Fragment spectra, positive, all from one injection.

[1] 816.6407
picco 57.071 int. 27 C4H9+, picco 69.071 int. 4, picco 71.086 int. 30 C5H11+, picco 73.065 int. 11 C4H9O+, picco 83.086 int. 5 C6H11+, picco 85.102 int. 20 C6H13+, picco 87.045 int. 11 C4H7O2+, picco 89.060 int. 100 C4H9O2+
picco 91.076 int. 1, picco 97.102 int. 6 C7H13+, picco 99.117 int. 3, picco 107.071 int. 2, picco 111.117 int. 3, picco 113.133 int. 1, picco 117.091 int. 7 C6H13O2+, picco 125.133 int. 1
picco 127.149 int. 1, picco 130.087 int. 2, picco 131.071 int. 2, picco 133.086 int. 36 C6H13O3+, picco 135.102 int. 1, picco 177.112 int. 9 C8H17O4+
Assignment: Ion C42H90NO13+, likely [M+NH4]+ of C42H86O13; structure open. Class: Organooxygen compounds. Estimated probability 0.98. RT 710 s.
Possible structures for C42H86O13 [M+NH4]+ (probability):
CCCCCCCCCCCCCCCCCCOCCOCCOCCOCCOCCOCCOCCOCCOCCOCCOCCOCCO, p=0.49
none of these, p=0.51

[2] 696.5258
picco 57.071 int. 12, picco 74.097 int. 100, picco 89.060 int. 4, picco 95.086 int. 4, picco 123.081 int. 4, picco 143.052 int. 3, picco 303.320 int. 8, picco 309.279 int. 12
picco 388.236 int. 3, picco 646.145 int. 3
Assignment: No annotation. RT 664 s.

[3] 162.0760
picco 70.066 int. 11 C4H8N+ (loss of C2H4O4), picco 73.029 int. 100 C3H5O2+ (loss of C3H7NO2), picco 80.037 int. 1, picco 116.071 int. 33 C5H10NO2+ (loss of CH2O2), picco 121.064 int. 3, picco 144.066 int. 2, picco 162.076 int. 5 precursor
Assignment: Composition C6H12NO4+; not identified further. Estimated probability 0.99. RT 704 s.

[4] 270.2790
picco 57.071 int. 44 C4H9+, picco 58.990 int. 3, picco 71.086 int. 53 C5H11+ (loss of C12H25NO), picco 158.154 int. 52 C9H20NO+ (loss of C8H16), picco 264.197 int. 3, picco 270.279 int. 100 precursor
Assignment: Ion C17H36NO+, likely [M+H]+ of C17H35NO; structure open. Estimated probability 0.97. RT 653 s.
Possible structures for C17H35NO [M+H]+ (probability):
N,N-bis(2-ethylhexyl)formamide, CCCCC(CC)CN(C=O)CC(CC)CCCC, p=0.28
N,N-dioctylformamide, CCCCCCCCN(C=O)CCCCCCCC, p=0.06
N-octylnonanamide, CCCCCCCCNC(=O)CCCCCCCC, p=0.04
none of these, p=0.62

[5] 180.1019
picco 61.899 int. 3, picco 64.943 int. 3, picco 73.029 int. 99 C3H5O2+ (loss of C7H9N), picco 108.081 int. 100 C7H10N+ (loss of C3H4O2), picco 134.097 int. 8 C9H12N+ (loss of CH2O2), picco 138.102 int. 5, picco 180.102 int. 64 precursor
Assignment: Composition C10H14NO2+; not identified further. Estimated probability 1.00. RT 722 s.

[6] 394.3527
picco 57.071 int. 5 C4H9+, picco 71.086 int. 3, picco 74.097 int. 3, picco 85.102 int. 2, picco 89.060 int. 100, picco 107.071 int. 8 C4H11O3+, picco 130.087 int. 2, picco 133.086 int. 41
picco 151.097 int. 7 C6H15O4+, picco 177.112 int. 7, picco 195.123 int. 47 C8H19O5+ (loss of C13H29N)
Assignment: Ion C21H48NO5+, likely [M+NH4]+ of C21H44O5; structure open. Class: Organooxygen compounds. Estimated probability 0.98. RT 640 s.
Possible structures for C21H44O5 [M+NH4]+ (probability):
2-[2-[2-(2-tridecoxyethoxy)ethoxy]ethoxy]ethanol, CCCCCCCCCCCCCOCCOCCOCCOCCO, p=0.13
2-[2-[2-(2-tridecan-7-yloxyethoxy)ethoxy]ethoxy]ethanol, CCCCCCC(CCCCCC)OCCOCCOCCOCCO, p=0.06
CCCCCCCCCCCC(C)OCCOCCOCCOCCO (in silico), p=0.04
none of these, p=0.77

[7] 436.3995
picco 55.055 int. 4, picco 57.071 int. 28 C4H9+, picco 68.021 int. 3, picco 69.071 int. 3, picco 71.086 int. 25 C5H11+, picco 74.097 int. 100, picco 83.086 int. 4 C6H11+, picco 85.102 int. 16 C6H13+
picco 89.060 int. 88, picco 107.071 int. 5 C4H11O3+, picco 133.086 int. 29, picco 177.112 int. 7, picco 195.123 int. 14 C8H19O5+, picco 237.875 int. 3, picco 303.337 int. 4, picco 347.295 int. 4
Assignment: Composition C24H54NO5+; not identified further. Class: Organooxygen compounds. Estimated probability 0.99. RT 683 s.

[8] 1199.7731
picco 116.045 int. 1, picco 116.843 int. 1, picco 170.124 int. 1, picco 203.144 int. 2 C14H19O+, picco 219.174 int. 41 C15H23O+ (piece *Cc1cc(C(C)(C)C)c(O)c(C(C)(C)C)c1), picco 899.608 int. 2 C56H83O9+, picco 921.582 int. 10, picco 1199.773 int. 100 precursor
Assignment: Best structure, with high confidence: Antioxidant 1010, CC(C)(C)c1cc(CCC(=O)OCC(COC(=O)CCc2cc(C(C)(C)C)c(O)c(C(C)(C)C)c2)(COC(=O)CCc2cc(C(C)(C)C)c(O)c(C(C)(C)C)c2)COC(=O)CCc2cc(C(C)(C)C)c(O)c(C(C)(C)C)c2)cc(C(C)(C)C)c1O (C73H108O12, [M+Na]+). Estimated probability 0.93. RT 770 s.
Possible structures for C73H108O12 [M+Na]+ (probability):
Antioxidant 1010, CC(C)(C)c1cc(CCC(=O)OCC(COC(=O)CCc2cc(C(C)(C)C)c(O)c(C(C)(C)C)c2)(COC(=O)CCc2cc(C(C)(C)C)c(O)c(C(C)(C)C)c2)COC(=O)CCc2cc(C(C)(C)C)c(O)c(C(C)(C)C)c2)cc(C(C)(C)C)c1O, p=0.93
none of these, p=0.07

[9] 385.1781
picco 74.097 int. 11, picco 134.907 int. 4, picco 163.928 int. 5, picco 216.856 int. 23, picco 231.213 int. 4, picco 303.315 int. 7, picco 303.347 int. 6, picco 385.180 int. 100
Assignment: No confident match or formula. RT 716 s.

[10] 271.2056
picco 81.070 int. 4 C6H9+ (loss of C13H18O), picco 93.070 int. 3 C7H9+ (loss of C12H18O), picco 95.086 int. 5 C7H11+ (loss of C12H16O), picco 97.101 int. 6 C7H13+ (loss of C12H14O), picco 107.086 int. 5 C8H11+ (loss of C11H16O), picco 109.102 int. 5 C8H13+ (loss of C11H14O), picco 119.086 int. 5 C9H11+ (loss of C10H16O), picco 121.101 int. 3 C9H13+ (loss of C10H14O)
picco 133.101 int. 5 C10H13+ (loss of C9H14O), picco 135.117 int. 3 C10H15+ (loss of C9H12O), picco 149.097 int. 5 C10H13O+ (loss of C9H14), picco 159.117 int. 6 C12H15+ (loss of C7H12O), picco 163.112 int. 5 C11H15O+ (loss of C8H12), picco 171.115 int. 4, picco 175.112 int. 18 C12H15O+ (loss of C7H12), picco 189.128 int. 13 C13H17O+ (loss of C6H10)
picco 197.132 int. 3 C15H17+ (loss of C4H10O), picco 201.128 int. 8 C14H17O+ (loss of C5H10), picco 211.148 int. 4 C16H19+ (loss of C3H8O), picco 215.143 int. 6 C15H19O+ (loss of C4H8), picco 253.195 int. 8, picco 271.206 int. 100 precursor
Assignment: Composition C19H27O+; not identified further. Estimated probability 1.00. RT 639 s.

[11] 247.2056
picco 69.071 int. 18 C5H9+ (loss of C12H18O), picco 81.070 int. 12 C6H9+ (loss of C11H18O), picco 95.086 int. 15 C7H11+ (loss of C10H16O), picco 107.086 int. 14 C8H11+ (loss of C9H16O), picco 109.102 int. 13 C8H13+ (loss of C9H14O), picco 119.086 int. 12 C9H11+ (loss of C8H16O), picco 121.101 int. 27 C9H13+ (loss of C8H14O), picco 123.081 int. 32 C8H11O+ (loss of C9H16)
picco 124.087 int. 11, picco 133.101 int. 16 C10H13+ (loss of C7H14O), picco 135.081 int. 15 C9H11O+ (loss of C8H16), picco 147.117 int. 14 C11H15+ (loss of C6H12O), picco 149.133 int. 12 C11H17+ (loss of C6H10O), picco 159.117 int. 15 C12H15+ (loss of C5H12O), picco 161.133 int. 20 C12H17+ (loss of C5H10O), picco 163.112 int. 26 C11H15O+ (loss of C6H12)
picco 173.133 int. 20 C13H17+ (loss of C4H10O), picco 177.128 int. 10 C12H17O+ (loss of C5H10), picco 189.164 int. 16 C14H21+ (loss of C3H6O), picco 191.143 int. 11 C13H19O+ (loss of C4H8), picco 229.195 int. 42 C17H25+ (loss of H2O), picco 247.206 int. 100 precursor
Assignment: Composition C17H27O+; not identified further. Class: Prenol lipids. Estimated probability 1.00. RT 643 s.
Possible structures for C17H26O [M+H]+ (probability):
Acetylcedrene, CC(=O)C1=C(C)C2CC3(C1)C(C)CCC3C2(C)C, p=0.09
C=C1CCC23CC1C(C)(C)C2C(C(C)=O)CC3C, p=0.04
none of these, p=0.87

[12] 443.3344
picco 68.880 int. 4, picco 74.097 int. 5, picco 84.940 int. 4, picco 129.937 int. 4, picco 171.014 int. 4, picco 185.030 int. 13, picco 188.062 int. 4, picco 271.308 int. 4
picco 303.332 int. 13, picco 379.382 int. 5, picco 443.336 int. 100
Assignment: Unassigned. RT 720 s.

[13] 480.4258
picco 57.071 int. 31 C4H9+, picco 69.070 int. 3, picco 71.086 int. 27 C5H11+, picco 73.065 int. 6 C4H9O+, picco 74.097 int. 60, picco 83.086 int. 4 C6H11+, picco 85.102 int. 22 C6H13+, picco 87.045 int. 3
picco 89.060 int. 100, picco 99.117 int. 4, picco 107.070 int. 3, picco 125.843 int. 3, picco 133.086 int. 32, picco 151.096 int. 3, picco 177.112 int. 5, picco 214.256 int. 2
picco 239.149 int. 7 C10H23O6+, picco 356.956 int. 3
Assignment: Composition C26H58NO6+; not identified further. Class: Organooxygen compounds. Estimated probability 0.98. RT 683 s.

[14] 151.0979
picco 56.050 int. 3, picco 59.061 int. 4, picco 67.030 int. 6 C3H3N2+ (loss of C4H8N2), picco 68.050 int. 9 C4H6N+ (loss of C3H5N3), picco 69.045 int. 20 C3H5N2+ (loss of C4H6N2), picco 81.070 int. 6, picco 82.065 int. 4, picco 83.061 int. 10 C4H7N2+ (loss of C3H4N2)
picco 84.056 int. 4 C3H6N3+ (loss of C4H5N), picco 85.076 int. 3, picco 95.085 int. 4, picco 97.076 int. 3, picco 107.061 int. 3, picco 109.064 int. 4, picco 109.076 int. 7 C6H9N2+ (loss of CH2N2), picco 110.072 int. 52 C5H8N3+ (loss of C2H3N)
picco 111.079 int. 100, picco 124.087 int. 18 C6H10N3+ (loss of HCN), picco 134.071 int. 16 C7H8N3+ (loss of NH3), picco 136.088 int. 4, picco 151.097 int. 91 precursor
Assignment: Composition C7H11N4+; not identified further. Estimated probability 1.00. RT 693 s.

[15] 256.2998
picco 57.071 int. 13 C4H9+ (loss of C13H29N), picco 60.887 int. 3, picco 62.982 int. 6, picco 71.086 int. 15 C5H11+ (loss of C12H27N), picco 80.948 int. 7, picco 129.988 int. 4, picco 144.175 int. 12 C9H22N+ (loss of C8H16), picco 256.300 int. 100 precursor
Assignment: Composition C17H38N+; not identified further. Class: Organonitrogen compounds. Estimated probability 1.00. RT 728 s.

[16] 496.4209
picco 57.071 int. 22 C4H9+, picco 69.070 int. 2, picco 71.086 int. 20 C5H11+, picco 73.065 int. 5 C4H9O+, picco 74.097 int. 27, picco 83.086 int. 2, picco 85.102 int. 14 C6H13+, picco 87.045 int. 2
picco 89.060 int. 100, picco 97.102 int. 3, picco 99.117 int. 1, picco 107.071 int. 3, picco 113.133 int. 1, picco 117.092 int. 2, picco 127.149 int. 1, picco 133.086 int. 36
picco 151.096 int. 1, picco 177.113 int. 9, picco 195.124 int. 1, picco 239.149 int. 2, picco 283.175 int. 6, picco 303.335 int. 2
Assignment: Composition C26H58NO7+; not identified further. Class: Organooxygen compounds. Estimated probability 0.96. RT 655 s.

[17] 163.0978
picco 54.035 int. 58 C3H4N+ (loss of C5H7N3), picco 56.050 int. 3, picco 71.069 int. 6, picco 73.029 int. 45, picco 74.032 int. 41, picco 81.045 int. 64 C4H5N2+ (loss of C4H6N2), picco 82.053 int. 9, picco 83.061 int. 4
picco 95.061 int. 15 C5H7N2+ (loss of C3H4N2), picco 107.086 int. 3, picco 116.071 int. 5, picco 117.074 int. 26, picco 121.076 int. 7 C7H9N2+ (loss of CH2N2), picco 122.071 int. 100 C6H8N3+ (loss of C2H3N), picco 123.079 int. 13 C6H9N3+•, picco 136.087 int. 47 C7H10N3+ (loss of HCN)
picco 140.082 int. 7, picco 146.071 int. 3, picco 163.098 int. 100 precursor
Assignment: Composition C8H11N4+; not identified further. Estimated probability 1.00. RT 708 s.

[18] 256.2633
picco 55.055 int. 1 C4H7+, picco 57.071 int. 10 C4H9+ (loss of C12H25NO), picco 64.064 int. 1, picco 69.070 int. 2 C5H9+ (loss of C11H25NO), picco 71.050 int. 1 C4H7O+ (loss of C12H27N), picco 71.086 int. 5 C5H11+ (loss of C11H23NO), picco 74.061 int. 5 C3H8NO+ (loss of C13H26), picco 81.070 int. 1 C6H9+ (loss of C10H25NO)
picco 83.086 int. 2 C6H11+ (loss of C10H23NO), picco 85.102 int. 2 C6H13+ (loss of C10H21NO), picco 86.060 int. 1 C4H8NO+ (loss of C12H26), picco 88.076 int. 20 C4H10NO+ (loss of C12H24), picco 95.086 int. 1 C7H11+ (loss of C9H23NO), picco 97.102 int. 1 C7H13+ (loss of C9H21NO), picco 100.076 int. 1 C5H10NO+ (loss of C11H24), picco 102.092 int. 11 C5H12NO+ (loss of C11H22)
picco 116.107 int. 4 C6H14NO+ (loss of C10H20), picco 130.123 int. 1 C7H16NO+ (loss of C9H18), picco 144.138 int. 1 C8H18NO+ (loss of C8H16), picco 158.154 int. 1 C9H20NO+ (loss of C7H14), picco 172.169 int. 1 C10H22NO+ (loss of C6H12), picco 256.263 int. 100 precursor
Assignment: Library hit: Palmitamide; C16H33NO; [M+H]+; CCCCCCCCCCCCCCCC(N)=O. Shorthand FA 16:0 amide. Chain isomers are possible. Belongs to Fatty Acyls. RT 646 s.

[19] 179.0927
picco 56.014 int. 30 C2H2NO+ (loss of C6H9N3), picco 56.016 int. 5, picco 56.050 int. 7 C3H6N+ (loss of C5H5N3O), picco 68.050 int. 8 C4H6N+ (loss of C4H5N3O), picco 95.061 int. 28 C5H7N2+ (loss of C3H4N2O), picco 97.040 int. 25 C4H5N2O+ (loss of C4H6N2), picco 97.077 int. 9 C5H9N2+ (loss of C3H2N2O), picco 120.056 int. 8 C6H6N3+ (loss of C2H5NO)
picco 136.088 int. 10, picco 137.082 int. 100 C6H9N4+ (loss of C2H2O), picco 138.838 int. 5, picco 140.133 int. 5, picco 179.092 int. 30 precursor
Assignment: Composition C8H11N4O+; not identified further. Estimated probability 0.98. RT 709 s.
Possible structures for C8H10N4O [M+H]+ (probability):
5-methyl-3-[(5-methylpyrazol-1-yl)methyl]-1,2,4-oxadiazole, Cc1nc(Cn2nccc2C)no1, p=0.05
5-methyl-3-[(4-methylpyrazol-1-yl)methyl]-1,2,4-oxadiazole, Cc1cnn(Cc2noc(C)n2)c1, p=0.05
none of these, p=0.90

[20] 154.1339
picco 56.050 int. 1, picco 57.045 int. 34 C2H5N2+ (loss of C6H11N), picco 57.071 int. 23 C4H9+ (loss of C4H7N3), picco 70.066 int. 2, picco 70.937 int. 2, picco 71.061 int. 2, picco 72.045 int. 4, picco 75.952 int. 2
picco 81.045 int. 10 C4H5N2+ (loss of C4H11N), picco 95.061 int. 3, picco 96.049 int. 2, picco 98.072 int. 100 C4H8N3+ (loss of C4H8), picco 98.097 int. 9 C6H12N+ (loss of C2H4N2), picco 111.091 int. 2, picco 112.087 int. 7 C5H10N3+ (loss of C3H6), picco 136.087 int. 4
picco 154.132 int. 3
Assignment: Ion C8H16N3+, likely [M+H]+ of C8H15N3; structure open. Estimated probability 0.95. RT 689 s.

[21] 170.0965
picco 55.055 int. 1, picco 69.070 int. 1, picco 80.942 int. 1, picco 92.050 int. 12 C6H6N+ (loss of C6H6), picco 93.058 int. 14 C6H7N+•, picco 114.128 int. 2, picco 128.950 int. 1, picco 153.070 int. 1 C12H9+ (loss of NH3)
picco 170.096 int. 100 precursor
Assignment: Composition C12H12N+; not identified further. Class: Benzene and substituted derivatives. Estimated probability 1.00. RT 639 s.

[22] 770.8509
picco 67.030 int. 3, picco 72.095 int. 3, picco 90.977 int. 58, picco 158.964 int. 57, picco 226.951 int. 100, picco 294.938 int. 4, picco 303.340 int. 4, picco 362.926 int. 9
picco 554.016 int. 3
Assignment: Unknown. RT 783 s.

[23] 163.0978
picco 54.035 int. 74 C3H4N+ (loss of C5H7N3), picco 56.050 int. 2, picco 68.050 int. 3, picco 73.029 int. 3, picco 78.028 int. 2, picco 81.045 int. 69 C4H5N2+ (loss of C4H6N2), picco 82.053 int. 9, picco 83.061 int. 3
picco 95.061 int. 15 C5H7N2+ (loss of C3H4N2), picco 97.077 int. 4 C5H9N2+ (loss of C3H2N2), picco 107.061 int. 3, picco 117.074 int. 2, picco 120.056 int. 2, picco 121.076 int. 4 C7H9N2+ (loss of CH2N2), picco 122.034 int. 2, picco 122.071 int. 98 C6H8N3+ (loss of C2H3N)
picco 123.079 int. 6, picco 128.115 int. 2, picco 136.087 int. 47 C7H10N3+ (loss of HCN), picco 140.082 int. 5, picco 146.072 int. 4, picco 163.098 int. 100 precursor
Assignment: Composition C8H11N4+; not identified further. Estimated probability 1.00. RT 681 s.

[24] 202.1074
picco 73.029 int. 100 C3H5O2+ (loss of C6H11NO2), picco 84.081 int. 3, picco 130.086 int. 48 C6H12NO2+ (loss of C3H4O2), picco 156.102 int. 3, picco 161.083 int. 1, picco 202.107 int. 44 precursor
Assignment: Composition C9H16NO4+; not identified further. Class: Carboxylic acids and derivatives. Estimated probability 0.99. RT 774 s.

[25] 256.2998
picco 57.071 int. 13 C4H9+ (loss of C13H29N), picco 62.982 int. 10, picco 71.086 int. 18 C5H11+ (loss of C12H27N), picco 73.029 int. 5, picco 80.949 int. 9, picco 129.988 int. 7, picco 144.175 int. 13 C9H22N+ (loss of C8H16), picco 220.028 int. 7
picco 256.300 int. 100 precursor
Assignment: Composition C17H38N+; not identified further. Class: Organonitrogen compounds. Estimated probability 1.00. RT 750 s.

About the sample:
Source given for the study: environmental samples
Mass spectrometer: Q Exactive HF
Preparation in this study: Seawater extracted on PPL solid phase cartridges; algal tissue extracts; LC-MS/MS on Q Exactive HF.
This injection: setting: kelp forest site 2; water position: Benthos; material: seawater dissolved organic matter; extract: PPL solid phase extraction
Data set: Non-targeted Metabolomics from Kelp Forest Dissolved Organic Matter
